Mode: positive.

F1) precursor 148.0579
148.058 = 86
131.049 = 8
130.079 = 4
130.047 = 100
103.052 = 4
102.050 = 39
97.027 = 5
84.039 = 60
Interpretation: The ion is C3H11NNaO4+. This ion alone may not settle the call. Confidence 0.93. RT 0.3 min.
Annotated peaks: 130.047: C3H9NNaO3+ (H2O lost) | 148.058: C3H11NNaO4+ (precursor)

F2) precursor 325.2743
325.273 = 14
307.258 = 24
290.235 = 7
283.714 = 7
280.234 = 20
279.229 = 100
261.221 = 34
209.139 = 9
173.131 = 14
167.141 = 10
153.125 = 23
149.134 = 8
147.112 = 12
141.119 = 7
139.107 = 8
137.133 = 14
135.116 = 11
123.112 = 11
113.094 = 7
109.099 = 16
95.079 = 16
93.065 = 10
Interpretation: The ion is C20H37O3+. Confidence 0.93. RT 4.5 min.
Annotated peaks: 113.094: C7H13O+ | 135.116: C10H15+ | 137.133: C10H17+ | 153.125: C10H17O+ | 167.141: C11H19O+ | 173.131: C13H17+ | 261.221: C18H29O+ (C2H8O2 lost) | 279.229: C18H31O2+ (C2H6O lost) | 325.273: C20H37O3+ (precursor)

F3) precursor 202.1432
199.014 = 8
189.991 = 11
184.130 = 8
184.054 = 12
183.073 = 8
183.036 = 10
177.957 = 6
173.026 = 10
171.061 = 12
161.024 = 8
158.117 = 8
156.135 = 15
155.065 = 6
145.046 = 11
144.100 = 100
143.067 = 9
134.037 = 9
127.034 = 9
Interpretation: The ion is C10H20NO3+. Confidence 0.91. RT 0.7 min.
Annotated peaks: 144.100: C7H14NO2+ (C3H6O lost) | 158.117: C8H16NO2+ (C2H4O lost)

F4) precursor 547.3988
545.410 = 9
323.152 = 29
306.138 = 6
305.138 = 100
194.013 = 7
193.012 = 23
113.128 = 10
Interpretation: Likely formula C33H54O6 ([M+H]+, ion C33H55O6+). Confidence 0.98. RT 7.2 min.
Possible structures for C33H54O6 [M+H]+ (probability): Tris(2-ethylhexyl)trimellitate, CCCCC(CC)COC(=O)c1ccc(C(=O)OCC(CC)CCCC)c(C(=O)OCC(CC)CCCC)c1: 0.22 | trioctyl benzene-1,2,4-tricarboxylate, CCCCCCCCOC(=O)c1ccc(C(=O)OCCCCCCCC)c(C(=O)OCCCCCCCC)c1: 0.12 | tris(2-methylheptyl) benzene-1,2,4-tricarboxylate, CCCCCC(C)COC(=O)c1ccc(C(=O)OCC(C)CCCCC)c(C(=O)OCC(C)CCCCC)c1: 0.12 | not listed: 0.54
Annotated peaks: 193.012: C9H5O5+ | 305.138: C17H21O5+

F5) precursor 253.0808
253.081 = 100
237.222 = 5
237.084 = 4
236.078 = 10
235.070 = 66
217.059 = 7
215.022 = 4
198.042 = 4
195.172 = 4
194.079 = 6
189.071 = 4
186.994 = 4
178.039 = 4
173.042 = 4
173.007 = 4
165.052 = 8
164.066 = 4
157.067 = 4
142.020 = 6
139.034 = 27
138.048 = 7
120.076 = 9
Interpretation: C11H13N2O5+ fits the precursor and fragments; [M+H]+ of C11H12N2O5. Structure not assigned. RT 0.5 min.
Annotated peaks: 139.034: C2H7N2O5+ | 165.052: C9H9O3+ (C2H4N2O2 lost) | 173.042: C7H9O5+ (C4H4N2 lost) | 194.079: C10H12NO3+ (CHNO2 lost) | 217.059: C11H9N2O3+ (2 H2O lost) | 235.070: C11H11N2O4+ (H2O lost) | 253.081: C11H13N2O5+ (precursor)

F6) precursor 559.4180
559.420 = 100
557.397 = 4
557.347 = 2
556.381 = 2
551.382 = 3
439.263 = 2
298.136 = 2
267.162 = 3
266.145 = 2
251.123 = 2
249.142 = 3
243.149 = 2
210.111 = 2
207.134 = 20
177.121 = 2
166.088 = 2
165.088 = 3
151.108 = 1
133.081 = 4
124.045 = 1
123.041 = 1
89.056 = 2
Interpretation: Likely formula C29H60O8 ([M+Na]+, ion C29H60NaO8+). This ion alone may not settle the call. Confidence 0.90. RT 5.5 min.
Annotated peaks: 151.108: C8H16NaO+ | 559.420: C29H60NaO8+ (precursor)

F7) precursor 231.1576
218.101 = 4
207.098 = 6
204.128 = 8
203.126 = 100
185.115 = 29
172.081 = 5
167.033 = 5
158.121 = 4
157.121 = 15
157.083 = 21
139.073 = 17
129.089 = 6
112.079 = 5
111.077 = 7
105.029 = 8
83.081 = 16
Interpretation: Likely formula C12H22O4 ([M+H]+, ion C12H23O4+). Confidence 0.95. RT 4.1 min.
Possible structures for C12H22O4 [M+H]+ (probability): Diethyl suberate, CCOC(=O)CCCCCCC(=O)OCC: 0.39 | 10-ethoxy-10-oxodecanoic acid, CCOC(=O)CCCCCCCCC(=O)O: 0.04 | diethyl 2-pentylpropanedioate, CCCCCC(C(=O)OCC)C(=O)OCC: 0.03 | not listed: 0.54
Annotated peaks: 129.089: C7H13O2+ | 157.121: C9H17O2+ (C3H6O2 lost) | 185.115: C10H17O3+ (C2H6O lost) | 203.126: C10H19O4+ (C2H4 lost)

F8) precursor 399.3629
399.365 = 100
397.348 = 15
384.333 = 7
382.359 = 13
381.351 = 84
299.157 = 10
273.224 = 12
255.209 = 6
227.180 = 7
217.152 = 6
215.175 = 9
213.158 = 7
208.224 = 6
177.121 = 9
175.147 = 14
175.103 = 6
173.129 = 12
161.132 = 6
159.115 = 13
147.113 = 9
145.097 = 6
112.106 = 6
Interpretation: The ion is C28H47O+. Class: Steroids and steroid derivatives. Confidence 0.99. RT 5.8 min.
Possible structures for C28H46O [M+H]+ (probability): Dihydrotachysterol, CC1CCC(O)CC1=CC=C1CCCC2(C)C1CCC2C(C)C=CC(C)C(C)C: 0.11 | ergosta-5,7-dien-3betabeta-ol, CC(C)C(C)CCC(C)C1CCC2C3=CC=C4CC(O)CCC4(C)C3CCC21C: 0.07 | 19-methyl-9,10-seco-5,7,10(19)-cholestatrien-3-ol, CC=C1CCC(O)CC1=CC=C1CCCC2(C)C1CCC2C(C)CCCC(C)C: 0.05 | Brassicasterol, CC(C)C(C)C=CC(C)C1CCC2C3CC=C4CC(O)CCC4(C)C3CCC12C: 0.04 | not listed: 0.73
Annotated peaks: 159.115: C12H15+ | 161.132: C12H17+ | 175.147: C13H19+ | 227.180: C17H23+ | 255.209: C19H27+ | 381.351: C28H45+ (H2O lost) | 399.365: C28H47O+ (precursor)

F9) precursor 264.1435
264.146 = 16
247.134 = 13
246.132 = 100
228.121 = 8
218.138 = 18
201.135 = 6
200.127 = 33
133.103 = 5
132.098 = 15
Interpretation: Likely formula C11H21NO6 ([M+H]+, ion C11H22NO6+). Confidence 0.96. RT 0.4 min.
Possible structures for C11H21NO6 [M+H]+ (probability): CC(C)CC(NCC(=O)C(O)C(O)CO)C(=O)O: 0.19 | CC(C)CC(NCC1(O)OCC(O)C1O)C(=O)O (in silico): 0.11 | CCC(C)C(NCC(=O)C(O)C(O)CO)C(=O)O: 0.04 | not listed: 0.66
Annotated peaks: 200.127: C10H18NO3+ (CH2O2 + H2O lost) | 218.138: C10H20NO4+ (CH2O2 lost) | 228.121: C11H18NO4+ (2 H2O lost) | 246.132: C11H20NO5+ (H2O lost)

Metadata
Organism: Homo sapiens
Mass spectrometer: maXis
Study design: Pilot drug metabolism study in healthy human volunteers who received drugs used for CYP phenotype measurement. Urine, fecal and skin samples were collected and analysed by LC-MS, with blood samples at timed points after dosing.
This injection: material: skin; clinical group: healthy
Study: DrugMetabolism
Keywords: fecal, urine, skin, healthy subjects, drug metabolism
